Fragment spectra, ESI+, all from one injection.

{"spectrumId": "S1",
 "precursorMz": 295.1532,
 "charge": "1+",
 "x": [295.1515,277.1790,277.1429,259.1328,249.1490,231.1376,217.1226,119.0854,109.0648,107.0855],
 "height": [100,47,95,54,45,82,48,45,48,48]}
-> No confident match or formula. Eluted at 6.2 min.

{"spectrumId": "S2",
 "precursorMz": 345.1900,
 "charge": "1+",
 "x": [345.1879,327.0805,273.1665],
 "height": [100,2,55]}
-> No confident match or formula. Eluted at 5.4 min.

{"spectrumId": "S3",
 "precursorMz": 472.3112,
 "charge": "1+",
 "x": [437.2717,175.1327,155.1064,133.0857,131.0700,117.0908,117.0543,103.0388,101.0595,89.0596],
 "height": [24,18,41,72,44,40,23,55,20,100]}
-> Likely formula C21H42O10 ([M+NH4]+, ion C21H46NO10+). Estimated probability 0.97. Eluted at 6.1 min.
Possible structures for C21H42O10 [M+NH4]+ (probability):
  C=CCOCCOCCOCCOCCOCCOCCOCCOCCOCCO: 28%
  CCCCOC(=O)CCOCCOCCOCCOCCOCCOCCOCCO: 6%
  other: 66%

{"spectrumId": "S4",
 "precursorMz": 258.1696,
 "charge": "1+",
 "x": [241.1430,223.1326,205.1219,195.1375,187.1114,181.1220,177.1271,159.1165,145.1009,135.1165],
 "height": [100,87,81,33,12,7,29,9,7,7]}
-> Likely formula C13H20O4 ([M+NH4]+, ion C13H24NO4+). Estimated probability 0.98. Eluted at 5.9 min.

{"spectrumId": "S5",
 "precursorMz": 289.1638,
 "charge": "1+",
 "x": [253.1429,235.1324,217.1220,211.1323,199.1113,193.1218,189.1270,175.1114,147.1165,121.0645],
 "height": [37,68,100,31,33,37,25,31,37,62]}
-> Likely formula C14H24O6 ([M+H]+, ion C14H25O6+). Estimated probability 0.99. Eluted at 5.1 min.
Possible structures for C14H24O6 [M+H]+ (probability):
  3,10-dihydroxy-4,9-dimethyldodec-6-enedioic acid, CC(CC=CCC(C)C(O)CC(=O)O)C(O)CC(=O)O: 30%
  other: 70%

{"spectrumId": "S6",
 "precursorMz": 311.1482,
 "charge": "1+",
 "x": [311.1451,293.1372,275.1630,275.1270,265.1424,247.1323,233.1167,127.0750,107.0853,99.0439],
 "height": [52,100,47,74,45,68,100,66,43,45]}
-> No annotation. Eluted at 5.7 min.

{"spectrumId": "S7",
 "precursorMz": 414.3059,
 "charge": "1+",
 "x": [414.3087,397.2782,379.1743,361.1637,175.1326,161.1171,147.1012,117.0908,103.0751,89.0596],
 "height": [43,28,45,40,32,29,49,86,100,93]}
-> Likely formula C19H40O8 ([M+NH4]+, ion C19H44NO8+). Class: Organooxygen compounds. Estimated probability 0.94. Eluted at 5.8 min.
Possible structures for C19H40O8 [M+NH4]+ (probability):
  OCCCOCCCOCCCOCCCOCCCOCCOCCO (in silico): 10%
  other: 90%

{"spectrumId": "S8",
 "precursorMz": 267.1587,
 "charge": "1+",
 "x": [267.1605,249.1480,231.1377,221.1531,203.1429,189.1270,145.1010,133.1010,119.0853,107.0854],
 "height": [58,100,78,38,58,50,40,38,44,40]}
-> Unknown. Eluted at 6.4 min.

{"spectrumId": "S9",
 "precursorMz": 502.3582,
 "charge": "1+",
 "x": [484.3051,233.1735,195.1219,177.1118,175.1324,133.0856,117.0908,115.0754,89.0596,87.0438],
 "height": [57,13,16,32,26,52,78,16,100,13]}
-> Likely formula C23H48O10 ([M+NH4]+, ion C23H52NO10+). Estimated probability 0.97. Eluted at 6.1 min.
Possible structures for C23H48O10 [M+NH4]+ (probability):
  CC(CO)OCC(C)OCC(C)OCC(C)OCC(C)OCCOCCOCCOCCO (in silico): 13%
  other: 87%

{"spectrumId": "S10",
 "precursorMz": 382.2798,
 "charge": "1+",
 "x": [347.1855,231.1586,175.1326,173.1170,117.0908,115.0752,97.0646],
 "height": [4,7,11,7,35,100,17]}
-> Likely formula C18H36O7 ([M+NH4]+, ion C18H40NO7+). Estimated probability 0.99. Eluted at 6.4 min.
Possible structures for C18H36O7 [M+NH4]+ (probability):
  CC(O)COC(C)COC(C)COC(C)COC(C)COCC1CO1 (in silico): 7%
  CC(O)COC(C)COCC(C)OCC(C)OCC1COC(C)(C)O1: 4%
  CC(=O)COCC(C)OCC(C)OCC(C)OCC(C)OCC(C)O (in silico): 3%
  other: 86%

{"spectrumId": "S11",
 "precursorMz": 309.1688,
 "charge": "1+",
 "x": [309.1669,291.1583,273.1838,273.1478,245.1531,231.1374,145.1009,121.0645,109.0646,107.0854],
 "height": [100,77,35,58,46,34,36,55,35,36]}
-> No annotation. Eluted at 6.2 min.

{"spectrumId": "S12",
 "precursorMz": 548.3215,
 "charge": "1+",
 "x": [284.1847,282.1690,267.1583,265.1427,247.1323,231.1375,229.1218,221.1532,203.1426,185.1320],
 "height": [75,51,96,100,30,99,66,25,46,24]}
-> The ion is C30H46NO8+. Class: Prenol lipids. Estimated probability 0.96. Eluted at 5.9 min.

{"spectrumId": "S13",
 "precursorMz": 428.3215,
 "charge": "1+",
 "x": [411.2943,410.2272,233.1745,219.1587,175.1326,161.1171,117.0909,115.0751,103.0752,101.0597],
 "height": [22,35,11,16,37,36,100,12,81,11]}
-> Likely formula C20H42O8 ([M+NH4]+, ion C20H46NO8+). Estimated probability 0.99. Eluted at 6.4 min.

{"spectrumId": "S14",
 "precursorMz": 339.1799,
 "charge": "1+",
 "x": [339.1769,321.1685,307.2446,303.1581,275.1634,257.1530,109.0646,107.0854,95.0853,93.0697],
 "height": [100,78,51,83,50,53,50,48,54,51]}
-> Unassigned. Eluted at 5.8 min.

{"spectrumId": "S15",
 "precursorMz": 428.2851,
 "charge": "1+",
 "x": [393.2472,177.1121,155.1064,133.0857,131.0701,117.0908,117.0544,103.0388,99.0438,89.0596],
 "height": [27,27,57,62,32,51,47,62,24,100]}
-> Likely formula C19H38O9 ([M+NH4]+, ion C19H42NO9+). Estimated probability 0.95. Eluted at 6.0 min.

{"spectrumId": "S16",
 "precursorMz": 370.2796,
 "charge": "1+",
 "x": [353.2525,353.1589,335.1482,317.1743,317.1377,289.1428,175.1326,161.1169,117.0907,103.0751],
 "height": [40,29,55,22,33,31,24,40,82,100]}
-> Likely formula C17H36O7 ([M+NH4]+, ion C17H40NO7+). Estimated probability 0.93. Eluted at 5.6 min.

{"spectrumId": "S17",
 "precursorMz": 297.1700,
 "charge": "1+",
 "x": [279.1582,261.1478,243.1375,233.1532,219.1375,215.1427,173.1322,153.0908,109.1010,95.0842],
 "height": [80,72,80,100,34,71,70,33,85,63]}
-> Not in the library, but it fragments like Verrucarol (CC1=CC2OC3CC(O)C(C)(C2(CO)CC1)C31CO1) offset by +30.0106 = +CH2O. Formula C16H24O5, [M+H]+. The link is tentative. Eluted at 6.0 min.

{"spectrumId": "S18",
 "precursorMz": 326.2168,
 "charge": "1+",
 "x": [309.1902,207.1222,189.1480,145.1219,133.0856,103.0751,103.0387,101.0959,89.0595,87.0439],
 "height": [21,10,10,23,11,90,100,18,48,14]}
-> Likely formula C14H28O7 ([M+NH4]+, ion C14H32NO7+). Estimated probability 0.99. Eluted at 6.0 min.
Possible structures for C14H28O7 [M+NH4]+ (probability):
  2-[2-[2-[2-(2-butoxyethoxy)ethoxy]ethoxy]ethoxy]acetic acid, CCCCOCCOCCOCCOCCOCC(=O)O: 46%
  other: 54%

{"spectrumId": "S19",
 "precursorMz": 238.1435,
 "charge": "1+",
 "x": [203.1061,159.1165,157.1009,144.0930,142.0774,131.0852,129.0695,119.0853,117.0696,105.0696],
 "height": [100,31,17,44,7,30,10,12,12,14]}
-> Likely formula C13H16O3 ([M+NH4]+, ion C13H20NO3+). Estimated probability 0.98. Eluted at 5.8 min.

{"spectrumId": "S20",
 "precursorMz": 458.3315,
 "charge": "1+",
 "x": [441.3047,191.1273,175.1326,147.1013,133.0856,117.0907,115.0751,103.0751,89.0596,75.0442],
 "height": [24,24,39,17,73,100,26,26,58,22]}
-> Likely formula C21H44O9 ([M+NH4]+, ion C21H48NO9+). Estimated probability 0.99. Eluted at 6.0 min.
Possible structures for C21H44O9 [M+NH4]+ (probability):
  CC(CO)OCC(C)OCC(C)OCC(C)OCC(C)OCCOCCOCCO (in silico): 4%
  CC(CO)OCC(C)OCC(C)OCC(C)OCC(C)OCC(C)OCC(O)CO: 3%
  OCCCOCCCOCCCOCCCOCCCOCCCOCC(O)CO (in silico): 3%
  other: 90%

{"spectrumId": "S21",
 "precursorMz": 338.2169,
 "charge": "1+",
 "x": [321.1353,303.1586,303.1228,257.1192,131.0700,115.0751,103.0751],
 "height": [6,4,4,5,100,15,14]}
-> Likely formula C15H28O7 ([M+NH4]+, ion C15H32NO7+). Estimated probability 0.92. Eluted at 5.7 min.

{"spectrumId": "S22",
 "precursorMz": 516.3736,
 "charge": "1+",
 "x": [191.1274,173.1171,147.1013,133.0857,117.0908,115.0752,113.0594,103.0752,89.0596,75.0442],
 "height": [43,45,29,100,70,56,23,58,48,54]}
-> Likely formula C24H50O10 ([M+NH4]+, ion C24H54NO10+). Estimated probability 0.95. Eluted at 6.5 min.

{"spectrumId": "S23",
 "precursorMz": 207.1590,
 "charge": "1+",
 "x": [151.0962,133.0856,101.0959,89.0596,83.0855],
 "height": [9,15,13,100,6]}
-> The ion is C10H23O4+. Estimated probability 1.00. Eluted at 5.2 min.

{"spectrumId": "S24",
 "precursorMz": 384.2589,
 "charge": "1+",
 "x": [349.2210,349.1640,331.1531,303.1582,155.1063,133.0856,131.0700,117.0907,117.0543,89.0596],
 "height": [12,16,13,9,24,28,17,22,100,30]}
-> Likely formula C17H34O8 ([M+NH4]+, ion C17H38NO8+). Estimated probability 0.97. Eluted at 5.8 min.

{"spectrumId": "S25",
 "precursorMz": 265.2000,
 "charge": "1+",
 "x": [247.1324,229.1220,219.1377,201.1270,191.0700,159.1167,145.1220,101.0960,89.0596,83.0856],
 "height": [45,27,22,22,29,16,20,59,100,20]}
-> Likely formula C13H28O5 ([M+H]+, ion C13H29O5+). Estimated probability 0.98. Eluted at 6.2 min.

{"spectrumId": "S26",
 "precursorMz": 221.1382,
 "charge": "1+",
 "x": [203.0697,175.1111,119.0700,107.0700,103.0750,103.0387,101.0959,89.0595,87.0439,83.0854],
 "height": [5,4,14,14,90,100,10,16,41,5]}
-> Likely formula C10H20O5 ([M+H]+, ion C10H21O5+). Estimated probability 0.98. Eluted at 5.5 min.
Possible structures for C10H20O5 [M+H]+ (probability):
  2-[2-(2-butoxyethoxy)ethoxy]acetic acid, CCCCOCCOCCOCC(=O)O: 34%
  other: 66%

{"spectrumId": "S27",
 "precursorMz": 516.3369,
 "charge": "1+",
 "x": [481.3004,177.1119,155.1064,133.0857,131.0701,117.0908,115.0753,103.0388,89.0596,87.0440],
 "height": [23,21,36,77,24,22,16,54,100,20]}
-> Likely formula C23H46O11 ([M+NH4]+, ion C23H50NO11+). Estimated probability 0.97. Eluted at 6.3 min.
Possible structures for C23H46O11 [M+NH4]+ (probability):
  C=CCOCCOCCOCCOCCOCCOCCOCCOCCOCCOCCO: 22%
  other: 78%

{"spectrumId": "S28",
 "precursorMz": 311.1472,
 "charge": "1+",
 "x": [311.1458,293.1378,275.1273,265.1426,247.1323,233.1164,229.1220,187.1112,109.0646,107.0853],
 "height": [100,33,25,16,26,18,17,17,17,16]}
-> Not annotated. Eluted at 5.1 min.

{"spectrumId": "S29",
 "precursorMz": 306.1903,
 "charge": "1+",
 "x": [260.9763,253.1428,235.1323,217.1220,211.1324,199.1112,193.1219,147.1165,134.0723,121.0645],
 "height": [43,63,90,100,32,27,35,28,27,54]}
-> Likely formula C14H24O6 ([M+NH4]+, ion C14H28NO6+). Estimated probability 0.97. Eluted at 5.1 min.
Possible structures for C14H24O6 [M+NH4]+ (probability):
  3,10-dihydroxy-4,9-dimethyldodec-6-enedioic acid, CC(CC=CCC(C)C(O)CC(=O)O)C(O)CC(=O)O: 29%
  other: 71%

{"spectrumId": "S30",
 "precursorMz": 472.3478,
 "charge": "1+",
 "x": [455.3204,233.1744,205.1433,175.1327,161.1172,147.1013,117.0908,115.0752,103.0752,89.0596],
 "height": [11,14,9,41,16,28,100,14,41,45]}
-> Likely formula C22H46O9 ([M+NH4]+, ion C22H50NO9+). Class: Organooxygen compounds. Estimated probability 0.97. Eluted at 6.5 min.
Possible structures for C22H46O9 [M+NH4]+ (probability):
  OCCCOCCCOCCCOCCCOCCCOCCCOCCOCCO (in silico): 9%
  CC(CO)OCC(C)OCC(C)OCC(C)OCC(C)OCC(C)OCCOCCO (in silico): 3%
  other: 88%
